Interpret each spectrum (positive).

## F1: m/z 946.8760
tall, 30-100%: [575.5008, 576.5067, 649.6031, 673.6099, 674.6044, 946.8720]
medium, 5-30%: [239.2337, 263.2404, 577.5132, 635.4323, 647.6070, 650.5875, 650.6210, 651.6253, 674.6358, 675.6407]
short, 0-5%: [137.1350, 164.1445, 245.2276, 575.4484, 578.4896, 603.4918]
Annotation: Ion formula C60H116NO6+; adduct and structure open. Retention 10.6 min. Energy setting: 20.
Assigned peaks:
- 245.2276: C18H29+
- 575.5008: C37H67O4+
- 673.6099: C44H81O4+
- 674.6044: C43H80NO4+
- 946.8720: C60H116NO6+ precursor

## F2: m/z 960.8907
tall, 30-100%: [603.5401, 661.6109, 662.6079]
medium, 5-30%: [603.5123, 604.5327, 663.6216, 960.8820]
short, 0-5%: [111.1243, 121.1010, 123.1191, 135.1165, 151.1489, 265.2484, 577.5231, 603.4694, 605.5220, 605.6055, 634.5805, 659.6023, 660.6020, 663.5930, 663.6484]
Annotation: Ion formula C61H118NO6+; adduct and structure open. Retention 10.6 min. Energy setting: 20.
Assigned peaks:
- 604.5327: C38H70NO4+
- 661.6109: C43H81O4+
- 662.6079: C42H80NO4+

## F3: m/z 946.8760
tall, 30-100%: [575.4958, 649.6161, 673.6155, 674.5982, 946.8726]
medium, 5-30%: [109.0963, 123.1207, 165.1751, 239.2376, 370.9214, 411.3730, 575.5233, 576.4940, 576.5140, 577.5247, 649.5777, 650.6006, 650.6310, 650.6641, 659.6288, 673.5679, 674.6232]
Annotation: C60H116NO6+; most likely C60H112O6 as [M+NH4]+. No structure assigned. Retention 10.6 min. Energy setting: 20.
Assigned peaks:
- 239.2376: C16H31O+
- 575.5233: C34H71O6+
- 576.5140: C37H68O4+•
- 649.5777: C41H77O5+
- 649.6161: C42H81O4+
- 673.6155: C44H81O4+
- 674.6232: C44H82O4+•
- 946.8726: C60H116NO6+ precursor

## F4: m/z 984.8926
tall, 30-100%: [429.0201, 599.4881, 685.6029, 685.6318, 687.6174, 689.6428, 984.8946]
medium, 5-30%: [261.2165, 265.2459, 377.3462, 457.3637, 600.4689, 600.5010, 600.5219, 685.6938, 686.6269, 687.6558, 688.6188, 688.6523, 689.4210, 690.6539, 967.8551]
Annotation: Ion formula C63H118NO6+; adduct and structure open. Retention 10.6 min. Energy setting: 20.
Assigned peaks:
- 599.4881: C38H65NO4+•
- 600.5010: C38H66NO4+
- 600.5219: C35H70NO6+
- 685.6029: C44H79NO4+•
- 685.6318: C42H85O6+
- 686.6269: C41H84NO6+
- 687.6174: C44H81NO4+•
- 687.6558: C45H85NO3+•
- 689.6428: C45H85O4+
- 984.8946: C63H118NO6+ precursor

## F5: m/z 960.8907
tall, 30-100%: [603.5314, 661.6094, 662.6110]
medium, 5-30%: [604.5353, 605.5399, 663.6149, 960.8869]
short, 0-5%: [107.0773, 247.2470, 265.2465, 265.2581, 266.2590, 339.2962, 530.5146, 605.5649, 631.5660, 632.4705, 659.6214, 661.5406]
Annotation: Ion formula C61H118NO6+; adduct and structure open. Retention 10.6 min. Energy setting: 20.
Assigned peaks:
- 603.5314: C39H71O4+
- 661.6094: C43H81O4+
- 662.6110: C42H80NO4+
- 960.8869: C61H118NO6+ precursor

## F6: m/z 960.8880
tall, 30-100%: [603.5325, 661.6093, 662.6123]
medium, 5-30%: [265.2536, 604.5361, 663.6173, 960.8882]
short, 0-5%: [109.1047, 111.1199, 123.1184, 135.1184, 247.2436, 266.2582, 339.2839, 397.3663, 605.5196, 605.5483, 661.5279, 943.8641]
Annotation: Ion formula C61H118NO6+; adduct and structure open. Class: Glycerolipids. Retention 10.6 min. Energy setting: 20.
Assigned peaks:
- 265.2536: C18H33O+
- 603.5325: C39H71O4+
- 605.5483: C39H73O4+
- 661.6093: C43H81O4+
- 662.6123: C42H80NO4+
- 960.8882: C61H118NO6+ precursor

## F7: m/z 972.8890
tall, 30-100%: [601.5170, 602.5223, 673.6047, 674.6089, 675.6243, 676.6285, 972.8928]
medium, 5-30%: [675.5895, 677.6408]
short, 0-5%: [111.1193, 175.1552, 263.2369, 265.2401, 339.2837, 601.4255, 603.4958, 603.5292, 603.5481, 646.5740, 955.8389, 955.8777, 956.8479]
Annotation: Ion formula C62H118NO6+; adduct and structure open. Retention 10.6 min. Energy setting: 20.
Assigned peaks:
- 601.5170: C39H69O4+
- 673.6047: C43H79NO4+•
- 674.6089: C43H80NO4+
- 675.5895: C43H79O5+
- 675.6243: C44H83O4+
- 677.6408: C44H85O4+
- 972.8928: C62H118NO6+ precursor

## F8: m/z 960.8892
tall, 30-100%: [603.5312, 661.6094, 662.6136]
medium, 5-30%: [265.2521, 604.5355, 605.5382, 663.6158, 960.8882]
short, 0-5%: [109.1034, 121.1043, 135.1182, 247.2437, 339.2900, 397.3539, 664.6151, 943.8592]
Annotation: triacylglycerol; TG 58:2; C61H114O6; [M+NH4]+. Retention 10.7 min. Energy setting: 20.
Assigned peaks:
- 265.2521: C18H33O+
- 603.5312: C39H71O4+
- 661.6094: C43H81O4+
- 960.8882: C61H118NO6+ precursor

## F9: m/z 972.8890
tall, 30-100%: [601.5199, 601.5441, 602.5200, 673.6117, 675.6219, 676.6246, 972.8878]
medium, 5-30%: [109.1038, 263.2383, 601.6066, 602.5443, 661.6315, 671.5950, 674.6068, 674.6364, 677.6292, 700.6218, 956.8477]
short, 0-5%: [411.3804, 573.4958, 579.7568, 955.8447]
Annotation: Formula only (level 4): ion C62H118NO6+; adduct uncertain. Retention 10.7 min. Energy setting: 20.
Assigned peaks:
- 263.2383: C18H31O+
- 601.5199: C39H69O4+
- 671.5950: C44H79O4+
- 673.6117: C44H81O4+
- 674.6068: C43H80NO4+
- 676.6246: C43H82NO4+
- 700.6218: C45H82NO4+
- 972.8878: C62H118NO6+ precursor

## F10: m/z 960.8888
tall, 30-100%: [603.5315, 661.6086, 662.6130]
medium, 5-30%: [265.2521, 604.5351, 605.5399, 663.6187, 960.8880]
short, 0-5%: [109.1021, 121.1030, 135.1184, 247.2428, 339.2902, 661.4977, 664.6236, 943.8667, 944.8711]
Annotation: triacylglycerol; TG 58:2; C61H114O6; [M+NH4]+. Retention 10.7 min. Energy setting: 20.
Assigned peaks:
- 265.2521: C18H33O+
- 603.5315: C39H71O4+
- 960.8880: C61H118NO6+ precursor

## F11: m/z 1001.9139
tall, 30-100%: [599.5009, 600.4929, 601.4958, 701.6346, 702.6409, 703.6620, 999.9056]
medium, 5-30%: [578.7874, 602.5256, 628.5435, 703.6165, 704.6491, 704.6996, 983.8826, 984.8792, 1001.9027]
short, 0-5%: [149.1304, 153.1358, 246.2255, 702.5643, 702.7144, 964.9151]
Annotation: Ion formula C63H121N2O6+; adduct and structure open. This ion alone may not settle the call. Retention 10.7 min. Energy setting: 20.
Assigned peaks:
- 599.5009: C34H67N2O6+
- 701.6346: C45H83NO4+•
- 702.6409: C45H84NO4+
- 703.6620: C46H87O4+
- 983.8826: C63H117NO6+•

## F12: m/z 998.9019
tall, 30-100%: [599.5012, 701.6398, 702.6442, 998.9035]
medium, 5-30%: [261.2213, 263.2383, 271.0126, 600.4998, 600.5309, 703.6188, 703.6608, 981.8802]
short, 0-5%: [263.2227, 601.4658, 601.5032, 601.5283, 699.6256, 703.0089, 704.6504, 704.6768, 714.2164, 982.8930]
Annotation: Ion formula C64H120NO6+; adduct and structure open. Retention 10.7 min. Energy setting: 20.
Assigned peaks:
- 261.2213: C18H29O+
- 263.2383: C18H31O+
- 599.5012: C39H67O4+
- 600.4998: C38H66NO4+
- 701.6398: C46H85O4+
- 703.6608: C46H87O4+
- 981.8802: C64H117O6+ (loss of NH3)
- 998.9035: C64H120NO6+ precursor

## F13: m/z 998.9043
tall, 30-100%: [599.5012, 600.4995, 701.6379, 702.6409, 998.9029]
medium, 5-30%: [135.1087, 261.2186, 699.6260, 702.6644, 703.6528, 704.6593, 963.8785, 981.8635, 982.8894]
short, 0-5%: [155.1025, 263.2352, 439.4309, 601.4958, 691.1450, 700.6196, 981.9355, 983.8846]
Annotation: Formula only (level 4): ion C64H120NO6+; adduct uncertain. Retention 10.7 min. Energy setting: 20.
Assigned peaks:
- 439.4309: C32H55+
- 599.5012: C39H67O4+
- 600.4995: C38H66NO4+
- 699.6260: C46H83O4+
- 700.6196: C45H82NO4+
- 702.6644: C42H88NO6+
- 704.6593: C45H86NO4+
- 963.8785: C64H115O5+ (loss of H2O + NH3)
- 982.8894: C64H118O6+•
- 998.9029: C64H120NO6+ precursor

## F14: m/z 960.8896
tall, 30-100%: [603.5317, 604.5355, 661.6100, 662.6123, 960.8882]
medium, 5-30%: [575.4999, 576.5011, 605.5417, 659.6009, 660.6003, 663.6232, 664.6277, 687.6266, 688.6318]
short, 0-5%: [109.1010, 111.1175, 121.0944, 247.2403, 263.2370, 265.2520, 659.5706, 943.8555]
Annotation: Ion formula C61H118NO6+; adduct and structure open. Retention 10.8 min. Energy setting: 20.
Assigned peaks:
- 265.2520: C18H33O+
- 575.4999: C37H67O4+
- 603.5317: C39H71O4+
- 659.6009: C43H79O4+
- 661.6100: C43H81O4+
- 662.6123: C42H80NO4+
- 687.6266: C45H83O4+
- 960.8882: C61H118NO6+ precursor

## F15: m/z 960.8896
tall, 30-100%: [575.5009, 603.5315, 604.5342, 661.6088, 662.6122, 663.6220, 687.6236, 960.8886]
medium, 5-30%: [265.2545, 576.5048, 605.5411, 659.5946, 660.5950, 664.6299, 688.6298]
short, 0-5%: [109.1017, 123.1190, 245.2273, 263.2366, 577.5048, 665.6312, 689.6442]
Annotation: Ion formula C61H118NO6+; adduct and structure open. Class: Glycerolipids. Retention 10.8 min. Energy setting: 20.
Assigned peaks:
- 263.2366: C18H31O+
- 575.5009: C37H67O4+
- 603.5315: C39H71O4+
- 659.5946: C43H79O4+
- 660.5950: C42H78NO4+
- 661.6088: C43H81O4+
- 662.6122: C42H80NO4+
- 960.8886: C61H118NO6+ precursor

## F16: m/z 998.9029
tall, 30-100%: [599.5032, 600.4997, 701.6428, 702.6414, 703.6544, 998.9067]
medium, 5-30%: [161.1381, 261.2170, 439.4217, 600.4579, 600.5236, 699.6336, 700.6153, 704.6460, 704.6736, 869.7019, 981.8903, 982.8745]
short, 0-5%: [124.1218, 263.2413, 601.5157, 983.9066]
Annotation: Ion formula C64H120NO6+; adduct and structure open. Retention 10.8 min. Energy setting: 20.
Assigned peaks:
- 599.5032: C39H67O4+
- 600.4997: C38H66NO4+
- 600.5236: C35H70NO6+
- 601.5157: C39H69O4+
- 701.6428: C46H85O4+
- 702.6414: C45H84NO4+
- 981.8903: C64H117O6+ (loss of NH3)
- 982.8745: C63H116NO6+ (loss of CH4)
- 998.9067: C64H120NO6+ precursor

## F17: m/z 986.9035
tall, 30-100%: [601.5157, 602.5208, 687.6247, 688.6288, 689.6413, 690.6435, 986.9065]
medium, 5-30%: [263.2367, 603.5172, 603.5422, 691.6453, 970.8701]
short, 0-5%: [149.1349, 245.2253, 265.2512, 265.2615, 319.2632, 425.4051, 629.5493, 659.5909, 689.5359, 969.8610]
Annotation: Ion formula C63H120NO6+; adduct and structure open. Class: Glycerolipids. Retention 10.8 min. Energy setting: 20.
Assigned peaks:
- 263.2367: C18H31O+
- 601.5157: C39H69O4+
- 687.6247: C45H83O4+
- 689.6413: C45H85O4+
- 986.9065: C63H120NO6+ precursor

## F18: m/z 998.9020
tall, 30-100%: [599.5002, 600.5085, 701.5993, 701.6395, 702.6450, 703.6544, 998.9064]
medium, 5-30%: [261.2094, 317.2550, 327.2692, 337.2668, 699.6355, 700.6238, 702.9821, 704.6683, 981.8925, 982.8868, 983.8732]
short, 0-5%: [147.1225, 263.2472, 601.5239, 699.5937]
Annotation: Ion formula C64H120NO6+; adduct and structure open. Class: Glycerolipids. Retention 10.8 min. Energy setting: 20.
Assigned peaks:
- 327.2692: C23H35O+
- 599.5002: C39H67O4+
- 600.5085: C39H68O4+•
- 699.5937: C45H79O5+
- 700.6238: C45H82NO4+
- 701.5993: C44H79NO5+•
- 982.8868: C64H118O6+•
- 998.9064: C64H120NO6+ precursor

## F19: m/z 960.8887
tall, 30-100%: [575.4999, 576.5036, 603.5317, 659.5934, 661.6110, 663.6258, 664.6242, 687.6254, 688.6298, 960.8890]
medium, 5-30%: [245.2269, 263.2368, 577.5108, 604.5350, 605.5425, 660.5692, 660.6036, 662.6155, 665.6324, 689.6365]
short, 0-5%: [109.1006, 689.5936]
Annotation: Ion formula C61H118NO6+; adduct and structure open. Retention 10.8 min. Energy setting: 20.
Assigned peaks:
- 245.2269: C18H29+
- 263.2368: C18H31O+
- 575.4999: C37H67O4+
- 603.5317: C39H71O4+
- 659.5934: C43H79O4+
- 660.5692: C42H76O5+•
- 661.6110: C43H81O4+
- 663.6258: C43H83O4+
- 664.6242: C42H82NO4+
- 687.6254: C45H83O4+
- 960.8890: C61H118NO6+ precursor

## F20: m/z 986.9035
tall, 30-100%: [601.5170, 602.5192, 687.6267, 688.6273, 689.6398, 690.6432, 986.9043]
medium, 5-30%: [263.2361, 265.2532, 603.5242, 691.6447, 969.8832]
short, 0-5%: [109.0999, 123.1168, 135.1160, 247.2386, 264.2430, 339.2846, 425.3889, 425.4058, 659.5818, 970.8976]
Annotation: Ion formula C63H120NO6+; adduct and structure open. Retention 10.8 min. Energy setting: 20.
Assigned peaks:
- 263.2361: C18H31O+
- 265.2532: C18H33O+
- 601.5170: C39H69O4+
- 687.6267: C45H83O4+
- 689.6398: C45H85O4+
- 969.8832: C63H117O6+ (loss of NH3)
- 986.9043: C63H120NO6+ precursor

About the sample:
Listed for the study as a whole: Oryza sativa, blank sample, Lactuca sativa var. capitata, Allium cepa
MS platform: Waters Xevo G2 Q-Tof
Sample metadata: tissue: seed; organism: Glycine max; cultivar: Enrei
Title: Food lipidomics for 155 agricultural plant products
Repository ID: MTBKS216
